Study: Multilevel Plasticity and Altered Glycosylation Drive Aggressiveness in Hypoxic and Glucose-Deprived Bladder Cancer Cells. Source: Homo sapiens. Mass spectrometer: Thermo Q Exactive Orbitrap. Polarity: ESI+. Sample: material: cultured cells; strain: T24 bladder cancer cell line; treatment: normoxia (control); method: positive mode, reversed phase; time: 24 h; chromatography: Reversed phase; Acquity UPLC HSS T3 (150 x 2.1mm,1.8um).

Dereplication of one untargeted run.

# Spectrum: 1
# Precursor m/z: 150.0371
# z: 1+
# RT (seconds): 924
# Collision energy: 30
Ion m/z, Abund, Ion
150.037, 1000, C8H8NS+ precursor
109.011, 115, C6H5S+ (C2H3N lost)
121.029, 8, 
117.058, 5, 
END
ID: The ion is C8H8NS+.

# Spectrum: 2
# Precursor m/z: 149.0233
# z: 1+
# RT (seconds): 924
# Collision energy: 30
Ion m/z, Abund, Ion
149.024, 1000, C8H5O3+ precursor
121.029, 451, C7H5O2+ (CO lost)
109.011, 285, 
65.039, 152, C5H5+ (C3O3 lost)
121.039, 58, 
93.034, 33, C6H5O+ (C2O2 lost)
122.032, 22, 
80.026, 21, 
71.097, 20, 
90.005, 20, 
58.897, 18, 
58.017, 16, 
END
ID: The ion is C8H5O3+.

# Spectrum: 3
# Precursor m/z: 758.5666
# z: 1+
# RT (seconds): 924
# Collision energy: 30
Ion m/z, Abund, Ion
184.073, 1000, C5H15NO4P+
86.097, 424, C5H12N+
125.000, 232, C2H6O4P+
60.082, 85, C3H10N+
73.048, 61, 
149.045, 41, C5H9O5+
104.108, 28, 
299.061, 26, 
71.074, 25, 
167.055, 24, 
END
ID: [M+H]+ of PC 34:2, C42H80NO8P (rule-based lipid annotation).
